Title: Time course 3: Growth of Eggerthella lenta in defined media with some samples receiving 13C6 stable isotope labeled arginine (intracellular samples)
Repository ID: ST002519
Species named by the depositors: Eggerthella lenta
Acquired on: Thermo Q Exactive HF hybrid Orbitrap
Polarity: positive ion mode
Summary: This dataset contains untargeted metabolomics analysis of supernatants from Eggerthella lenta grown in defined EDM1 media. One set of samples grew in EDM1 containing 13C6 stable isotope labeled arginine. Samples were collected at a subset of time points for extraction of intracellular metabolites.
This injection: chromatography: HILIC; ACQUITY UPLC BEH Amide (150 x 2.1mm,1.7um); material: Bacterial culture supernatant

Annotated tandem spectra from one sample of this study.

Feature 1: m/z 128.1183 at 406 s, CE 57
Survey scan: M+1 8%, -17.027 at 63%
	59.061; 29 (C2H7N2+ loss of C4H7N)
	70.065; 100 (C4H8N+ loss of C2H6N2)
	82.065; 71 (C5H8N+ loss of CH6N2)
	85.076; 52 (C4H9N2+ loss of C2H5N)
	89.100; 29
Assignment: The ion is C6H14N3+. Estimated probability 1.00.

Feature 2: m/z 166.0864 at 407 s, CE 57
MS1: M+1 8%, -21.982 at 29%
	79.054; 3 (C6H7+ (*c1ccccc1))
	91.054; 4 (C7H7+ benzyl/tropylium)
	95.049; 5 (C6H7O+ loss of C3H5NO)
	103.054; 27 (C8H7+ loss of CH5NO2)
	120.081; 100 (C8H10N+ phenylalanine immonium)
	124.087; 3
Assignment: Level 2: Phenylalanine | C9H11NO2 | [M+H]+ | NC(Cc1ccccc1)C(=O)O Regioisomers cannot be ruled out by MS2.

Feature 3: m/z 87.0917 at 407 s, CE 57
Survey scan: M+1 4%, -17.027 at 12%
	59.061; 4 (C2H7N2+ loss of C2H4)
	70.065; 46 (C4H8N+ loss of NH3)
	87.092; 100 (C4H11N2+ precursor)
Assignment: The ion is C4H11N2+. Estimated probability 1.00.

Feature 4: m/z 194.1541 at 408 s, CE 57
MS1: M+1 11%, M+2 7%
	55.018; 1 (C3H3O+)
	55.054; 1 (C4H7+)
	56.050; 1 (C3H6N+)
	67.054; 4 (C5H7+)
	70.065; 4 (C4H8N+)
	79.054; 3 (C6H7+)
	81.070; 4 (C6H9+)
	84.044; 2 (C4H6NO+)
	84.081; 2 (C5H10N+)
	91.054; 2 (C7H7+)
	93.070; 2 (C7H9+)
	95.049; 1 (C6H7O+ loss of C6H13N)
	95.086; 1 (C7H11+ loss of C5H9NO)
	98.060; 2 (C5H8NO+ loss of C7H12)
	107.049; 1 (C7H7O+ loss of C5H13N)
	135.044; 2
	176.144; 1 (C12H18N+ loss of H2O)
	194.154; 100 (C12H20NO+ precursor)
Assignment: Likely formula C12H19NO ([M+H]+, ion C12H20NO+). Estimated probability 0.86.
Chance of each structure for C12H19NO [M+H]+: 1-azatricyclo[7.3.1.05,13]tridecan-2-one, O=C1CCC2CCCC3CCCN1C32: 0.15; 4-methyl-9-azatricyclo[7.3.0.03,5]dodecan-8-one, CC1C2CCC(=O)N3CCCC3CC12: 0.06; C=CCC1CCCC(=O)N2CCCC12: 0.05; none of these: 0.74

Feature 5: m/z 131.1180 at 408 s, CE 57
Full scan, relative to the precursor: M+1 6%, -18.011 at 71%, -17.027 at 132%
	69.070; 21 (C5H9+ loss of CH6N2O)
	72.081; 6 (C4H10N+ loss of C2H5NO)
	86.096; 100 (C5H12N+ loss of CH3NO)
	90.903; 45
	108.914; 6
	114.091; 14 (C6H12NO+ loss of NH3)
	126.924; 8
	131.117; 6 (C6H15N2O+ precursor)
Assignment: Likely formula C6H14N2O ([M+H]+, ion C6H15N2O+). Estimated probability 0.98.
Chance of each structure for C6H14N2O [M+H]+: isoleucinamide, CCC(C)C(N)C(N)=O: 0.07; N-(5-aminopentyl)formamide, NCCCCCNC=O: 0.04; CC(C)CC(N)C(N)=O: 0.04; none of these: 0.85

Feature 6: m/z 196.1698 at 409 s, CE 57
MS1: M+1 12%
	53.039; 1 (C4H5+)
	55.018; 1 (C3H3O+)
	55.055; 5 (C4H7+)
	56.050; 1 (C3H6N+)
	67.054; 5 (C5H7+)
	69.070; 2 (C5H9+)
	70.065; 1 (C4H8N+)
	79.054; 2 (C6H7+)
	81.070; 5 (C6H9+)
	83.086; 1 (C6H11+)
	84.045; 4 (C4H6NO+)
	84.081; 1 (C5H10N+)
	91.054; 1 (C7H7+)
	93.070; 1 (C7H9+)
	95.086; 4 (C7H11+)
	119.085; 1 (C9H11+ loss of C3H11NO)
	178.158; 1 (C12H20N+ loss of H2O)
	196.170; 100 (C12H22NO+ precursor)
Assignment: Likely formula C12H21NO ([M+H]+, ion C12H22NO+). Estimated probability 0.75.
Chance of each structure for C12H21NO [M+H]+: 5-[(E)-oct-1-enyl]pyrrolidin-2-one, CCCCCCC=CC1CCC(=O)N1: 0.16; none of these: 0.84

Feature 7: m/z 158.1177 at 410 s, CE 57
	50.015; 5
	51.023; 8 (C4H3+)
	53.039; 65 (C4H5+)
	55.018; 3
	77.039; 18 (C6H5+ loss of C2H11NO2)
	79.980; 3
	81.034; 7 (C5H5O+ loss of C3H11NO)
	95.049; 100 (C6H7O+ loss of C2H9NO)
	105.045; 37
	141.001; 52
Assignment: The ion is C8H16NO2+. Estimated probability 0.98.

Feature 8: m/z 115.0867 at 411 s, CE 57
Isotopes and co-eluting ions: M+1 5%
	70.065; 100 (C4H8N+ loss of CH3NO)
	97.076; 4
	115.087; 12 (C5H11N2O+ precursor)
Assignment: Likely formula C5H10N2O ([M+H]+, ion C5H11N2O+). Estimated probability 0.75.
Chance of each structure: 3-aminopiperidin-2-one, NC1CCCNC1=O as [M+H]+: 0.28; Ornithine, NCCCC(N)C(=O)O as [M+H-H2O]+: 0.18; none of these: 0.54

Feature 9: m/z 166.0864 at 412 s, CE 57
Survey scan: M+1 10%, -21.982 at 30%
	53.039; 4 (C4H5+)
	91.054; 3 (C7H7+ loss of C2H5NO2)
	95.049; 4 (C6H7O+ loss of C3H5NO)
	103.054; 28 (C8H7+ loss of CH5NO2)
	120.081; 100 (C8H10N+ loss of CH2O2)
Assignment: Putatively Phenylalanine (C9H11NO2, [M+H]+): NC(Cc1ccccc1)C(=O)O Isomers are not excluded.

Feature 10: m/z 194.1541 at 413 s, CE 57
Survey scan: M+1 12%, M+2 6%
	55.018; 1 (C3H3O+)
	55.054; 1 (C4H7+)
	56.050; 1 (C3H6N+)
	58.065; 1 (C3H8N+)
	67.054; 4 (C5H7+)
	70.065; 4 (C4H8N+)
	79.054; 3 (C6H7+)
	81.070; 3 (C6H9+)
	84.045; 2 (C4H6NO+)
	84.081; 2 (C5H10N+)
	91.054; 2 (C7H7+)
	93.070; 2 (C7H9+)
	95.049; 1 (C6H7O+ loss of C6H13N)
	95.086; 1 (C7H11+ loss of C5H9NO)
	98.060; 2 (C5H8NO+ loss of C7H12)
	107.049; 2 (C7H7O+ loss of C5H13N)
	135.044; 3
	194.154; 100 (C12H20NO+ precursor)
Assignment: Likely formula C12H19NO ([M+H]+, ion C12H20NO+). Estimated probability 0.85.
Chance of each structure for C12H19NO [M+H]+: 1-azatricyclo[7.3.1.05,13]tridecan-2-one, O=C1CCC2CCCC3CCCN1C32: 0.15; 4-methyl-9-azatricyclo[7.3.0.03,5]dodecan-8-one, CC1C2CCC(=O)N3CCCC3CC12: 0.06; C=CCC1CCCC(=O)N2CCCC12: 0.05; none of these: 0.74

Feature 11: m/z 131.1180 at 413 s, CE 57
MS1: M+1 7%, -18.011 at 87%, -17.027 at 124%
	69.070; 14 (C5H9+ loss of CH6N2O)
	86.097; 100 (C5H12N+ loss of CH3NO)
	90.903; 35
	91.054; 6
	108.914; 8
	114.091; 9 (C6H12NO+ loss of NH3)
	131.119; 7 (C6H15N2O+ precursor)
Assignment: Likely formula C6H14N2O ([M+H]+, ion C6H15N2O+). Class: Carboxylic acids and derivatives. Estimated probability 0.98.
Chance of each structure for C6H14N2O [M+H]+: isoleucinamide, CCC(C)C(N)C(N)=O: 0.07; N-(5-aminopentyl)formamide, NCCCCCNC=O: 0.04; CC(C)CC(N)C(N)=O: 0.04; none of these: 0.85

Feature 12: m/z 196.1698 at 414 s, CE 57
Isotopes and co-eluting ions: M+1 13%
	55.018; 1 (C3H3O+)
	55.055; 7 (C4H7+)
	56.050; 1 (C3H6N+)
	67.054; 7 (C5H7+)
	69.070; 3 (C5H9+)
	70.065; 2 (C4H8N+)
	79.054; 3 (C6H7+)
	81.070; 7 (C6H9+)
	83.086; 1 (C6H11+)
	84.045; 5 (C4H6NO+)
	84.081; 1 (C5H10N+)
	91.054; 1 (C7H7+)
	93.070; 2 (C7H9+)
	95.086; 6 (C7H11+)
	97.065; 1 (C6H9O+ loss of C6H13N)
	119.086; 1 (C9H11+ loss of C3H11NO)
	178.159; 1 (C12H20N+ loss of H2O)
	196.170; 100 (C12H22NO+ precursor)
Assignment: Likely formula C12H21NO ([M+H]+, ion C12H22NO+). Estimated probability 0.74.
Chance of each structure for C12H21NO [M+H]+: 5-[(E)-oct-1-enyl]pyrrolidin-2-one, CCCCCCC=CC1CCC(=O)N1: 0.16; none of these: 0.84

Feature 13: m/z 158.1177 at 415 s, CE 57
	50.015; 6
	51.023; 9 (C4H3+)
	53.039; 65 (C4H5+)
	55.018; 3
	77.039; 17 (C6H5+ loss of C2H11NO2)
	81.034; 7 (C5H5O+ loss of C3H11NO)
	95.049; 100 (C6H7O+ loss of C2H9NO)
	105.045; 36
	141.001; 41
Assignment: The ion is C8H16NO2+. Estimated probability 0.98.

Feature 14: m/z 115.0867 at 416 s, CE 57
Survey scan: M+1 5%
	70.065; 100 (C4H8N+ loss of CH3NO)
	97.076; 4 (C5H9N2+ loss of H2O)
	115.087; 9 (C5H11N2O+ precursor)
Assignment: The ion is C5H11N2O+. Estimated probability 1.00.
Chance of each structure: 3-aminopiperidin-2-one, NC1CCCNC1=O as [M+H]+: 0.34; Ornithine, NCCCC(N)C(=O)O as [M+H-H2O]+: 0.28; prolinamide, NC(=O)C1CCCN1 as [M+H]+: 0.07; none of these: 0.31

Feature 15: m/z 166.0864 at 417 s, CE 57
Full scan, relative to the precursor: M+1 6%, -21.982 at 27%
	91.054; 4 (C7H7+ loss of C2H5NO2)
	95.049; 4 (C6H7O+ loss of C3H5NO)
	103.054; 25 (C8H7+ loss of CH5NO2)
	120.081; 100 (C8H10N+ loss of CH2O2)
Assignment: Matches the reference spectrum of Phenylalanine. Formula C9H11NO2, ion [M+H]+, structure NC(Cc1ccccc1)C(=O)O.

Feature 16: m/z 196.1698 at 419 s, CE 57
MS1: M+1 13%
	53.039; 1 (C4H5+)
	55.018; 1 (C3H3O+)
	55.055; 6 (C4H7+)
	56.050; 1 (C3H6N+)
	67.054; 6 (C5H7+)
	69.070; 2 (C5H9+)
	70.065; 2 (C4H8N+)
	79.054; 2 (C6H7+)
	81.070; 6 (C6H9+)
	83.086; 1 (C6H11+)
	84.045; 4 (C4H6NO+)
	84.081; 1 (C5H10N+)
	91.054; 1 (C7H7+)
	93.070; 1 (C7H9+)
	95.086; 4 (C7H11+)
	105.070; 1 (C8H9+ loss of C4H13NO)
	119.085; 1 (C9H11+ loss of C3H11NO)
	196.170; 100 (C12H22NO+ precursor)
Assignment: Likely formula C12H21NO ([M+H]+, ion C12H22NO+). Estimated probability 0.74.
Chance of each structure for C12H21NO [M+H]+: 5-[(E)-oct-1-enyl]pyrrolidin-2-one, CCCCCCC=CC1CCC(=O)N1: 0.16; none of these: 0.84

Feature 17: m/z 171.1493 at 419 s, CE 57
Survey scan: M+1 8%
	55.055; 40 (C4H7+)
	70.065; 7 (C4H8N+)
	72.045; 100 (C3H6NO+ loss of C6H13N)
	72.081; 5 (C4H10N+ loss of C5H9NO)
	83.086; 17 (C6H11+ loss of C3H8N2O)
	88.908; 7
	89.071; 64 (C3H9N2O+ loss of C6H10)
	100.112; 5 (C6H14N+ loss of C3H5NO)
	141.103; 11 (C7H13N2O+ loss of C2H6)
	171.149; 95 (C9H19N2O+ precursor)
Assignment: Likely formula C9H18N2O ([M+H]+, ion C9H19N2O+). Estimated probability 0.89.
Chance of each structure for C9H18N2O [M+H]+: 3-Cyclohexyl-1,1-dimethylurea, CN(C)C(=O)NC1CCCCC1: 0.28; none of these: 0.72

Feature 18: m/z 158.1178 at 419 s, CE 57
	50.015; 4
	51.023; 10 (C4H3+)
	53.039; 65 (C4H5+)
	55.018; 3
	77.039; 15 (C6H5+ loss of C2H11NO2)
	81.034; 8 (C5H5O+ loss of C3H11NO)
	95.049; 100 (C6H7O+ loss of C2H9NO)
	105.045; 36
	141.001; 43
Assignment: The ion is C8H16NO2+. Estimated probability 0.98.

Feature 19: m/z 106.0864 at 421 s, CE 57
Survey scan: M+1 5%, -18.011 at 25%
	60.045; 4
	64.927; 31
	70.065; 100 (C4H8N+ loss of 2 H2O)
	88.076; 99 (C4H10NO+ loss of H2O)
	106.086; 75 (C4H12NO2+ precursor)
Assignment: Neutral formula C4H11NO2 ([M+H]+); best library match Diethanolamine, SMILES OCCNCCO. Isomers are not excluded.

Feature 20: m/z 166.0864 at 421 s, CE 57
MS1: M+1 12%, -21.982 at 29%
	91.054; 3 (C7H7+ loss of C2H5NO2)
	93.070; 3 (C7H9+ loss of C2H3NO2)
	103.054; 25 (C8H7+ loss of CH5NO2)
	120.081; 100 (C8H10N+ loss of CH2O2)
	124.087; 3
	131.049; 3 (C9H7O+ loss of H2O + NH3)
	166.086; 3 (C9H12NO2+ precursor)
Assignment: [M+H]+ of Phenylalanine (C9H11NO2); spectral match. NC(Cc1ccccc1)C(=O)O

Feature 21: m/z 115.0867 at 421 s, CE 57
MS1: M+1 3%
	70.065; 100 (C4H8N+ loss of CH3NO)
	97.076; 4
	115.087; 11 (C5H11N2O+ precursor)
Assignment: The ion is C5H11N2O+. Class: Carboxylic acids and derivatives. Estimated probability 1.00.
Chance of each structure: 3-aminopiperidin-2-one, NC1CCCNC1=O as [M+H]+: 0.34; Ornithine, NCCCC(N)C(=O)O as [M+H-H2O]+: 0.28; prolinamide, NC(=O)C1CCCN1 as [M+H]+: 0.07; none of these: 0.31

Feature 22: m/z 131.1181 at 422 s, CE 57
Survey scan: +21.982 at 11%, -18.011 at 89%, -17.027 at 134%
	69.070; 13 (C5H9+ loss of CH6N2O)
	86.097; 100 (C5H12N+ loss of CH3NO)
	89.907; 5
	90.903; 49
	91.054; 6
	108.914; 14
	114.092; 11 (C6H12NO+ loss of NH3)
	131.118; 6 (C6H15N2O+ precursor)
Assignment: Likely formula C6H14N2O ([M+H]+, ion C6H15N2O+). Estimated probability 0.98.
Chance of each structure for C6H14N2O [M+H]+: isoleucinamide, CCC(C)C(N)C(N)=O: 0.07; N-(5-aminopentyl)formamide, NCCCCCNC=O: 0.04; CC(C)CC(N)C(N)=O: 0.04; none of these: 0.85

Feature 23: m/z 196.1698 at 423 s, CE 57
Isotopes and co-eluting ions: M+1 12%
	55.018; 1 (C3H3O+)
	55.055; 4 (C4H7+)
	56.050; 1 (C3H6N+)
	67.054; 5 (C5H7+)
	69.070; 2 (C5H9+)
	70.065; 1 (C4H8N+)
	79.054; 2 (C6H7+)
	81.070; 5 (C6H9+)
	83.086; 1 (C6H11+)
	84.045; 4 (C4H6NO+)
	84.081; 1 (C5H10N+)
	91.054; 1 (C7H7+)
	93.070; 1 (C7H9+)
	95.086; 5 (C7H11+)
	98.096; 1 (C6H12N+ loss of C6H10O)
	149.133; 1 (C11H17+ loss of CH5NO)
	178.160; 1 (C12H20N+ loss of H2O)
	196.170; 100 (C12H22NO+ precursor)
Assignment: Likely formula C12H21NO ([M+H]+, ion C12H22NO+). Estimated probability 0.74.
Chance of each structure for C12H21NO [M+H]+: 5-[(E)-oct-1-enyl]pyrrolidin-2-one, CCCCCCC=CC1CCC(=O)N1: 0.16; none of these: 0.84

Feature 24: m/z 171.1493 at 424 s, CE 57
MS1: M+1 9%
	55.054; 32 (C4H7+)
	70.066; 4
	72.045; 100 (C3H6NO+ loss of C6H13N)
	72.081; 3
	75.985; 3
	83.086; 21 (C6H11+ loss of C3H8N2O)
	88.908; 3
	89.071; 61 (C3H9N2O+ loss of C6H10)
	109.903; 3
	126.127; 3
	141.103; 8 (C7H13N2O+ loss of C2H6)
	171.149; 95 (C9H19N2O+ precursor)
Assignment: Likely formula C9H18N2O ([M+H]+, ion C9H19N2O+). Estimated probability 0.89.
Chance of each structure for C9H18N2O [M+H]+: 3-Cyclohexyl-1,1-dimethylurea, CN(C)C(=O)NC1CCCCC1: 0.28; none of these: 0.72

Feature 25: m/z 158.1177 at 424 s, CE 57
	50.015; 6
	51.023; 12 (C4H3+)
	53.039; 70 (C4H5+)
	55.018; 3
	77.039; 18 (C6H5+ loss of C2H11NO2)
	79.980; 3
	81.034; 8 (C5H5O+ loss of C3H11NO)
	95.049; 100 (C6H7O+ loss of C2H9NO)
	105.045; 36
	141.001; 48
Assignment: The ion is C8H16NO2+. Estimated probability 0.98.

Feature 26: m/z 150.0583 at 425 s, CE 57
	56.050; 90 (C3H6N+ loss of C2H6O2S)
	61.011; 86 (C2H5S+ loss of C3H7NO2)
	70.065; 58 (C4H8N+ loss of CH4O2S)
	88.076; 100 (C4H10NO+ loss of CH2OS)
	91.054; 53
	102.055; 15 (C4H8NO2+ loss of CH4S)
	104.053; 66 (C4H10NS+ loss of CH2O2)
	105.069; 26
	108.905; 14
	132.102; 28
	133.032; 34 (C5H9O2S+ loss of NH3)
	133.854; 16
Assignment: [M+H]+ of C5H11NO2S: Methionine, CSCCC(N)C(=O)O. Estimated probability 0.93.
Chance of each structure for C5H11NO2S [M+H]+: Methionine, CSCCC(N)C(=O)O: 0.93; none of these: 0.07

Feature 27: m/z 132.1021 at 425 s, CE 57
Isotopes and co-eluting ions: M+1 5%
	69.070; 8 (C5H9+ loss of CH5NO2)
	86.097; 100 (C5H12N+ loss of CH2O2)
	90.903; 31
	108.914; 6
Assignment: Likely formula C6H13NO2 ([M+H]+, ion C6H14NO2+). Estimated probability 0.92.
Chance of each structure for C6H13NO2 [M+H]+: Norleucine, CCCCC(N)C(=O)O: 0.30; Leucine, CC(C)CC(N)C(=O)O: 0.13; none of these: 0.57

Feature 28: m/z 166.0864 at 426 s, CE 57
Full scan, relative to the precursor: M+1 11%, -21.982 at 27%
	79.054; 3 (C6H7+ loss of C3H5NO2)
	91.055; 4 (C7H7+ loss of C2H5NO2)
	103.054; 28 (C8H7+ loss of CH5NO2)
	120.081; 100 (C8H10N+ loss of CH2O2)
	166.086; 3 (C9H12NO2+ precursor)
Assignment: Putatively Phenylalanine (C9H11NO2, [M+H]+): NC(Cc1ccccc1)C(=O)O A positional isomer or stereoisomer could give the same spectrum.

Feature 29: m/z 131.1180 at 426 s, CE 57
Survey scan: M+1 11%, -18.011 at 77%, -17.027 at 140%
	57.057; 3
	69.070; 18 (C5H9+ loss of CH6N2O)
	86.096; 100 (C5H12N+ loss of CH3NO)
	90.903; 34
	91.054; 8
	108.914; 6
	114.091; 9 (C6H12NO+ loss of NH3)
	126.924; 5
Assignment: Likely formula C6H14N2O ([M+H]+, ion C6H15N2O+). Estimated probability 0.98.
Chance of each structure for C6H14N2O [M+H]+: isoleucinamide, CCC(C)C(N)C(N)=O: 0.07; N-(5-aminopentyl)formamide, NCCCCCNC=O: 0.04; CC(C)CC(N)C(N)=O: 0.04; none of these: 0.85
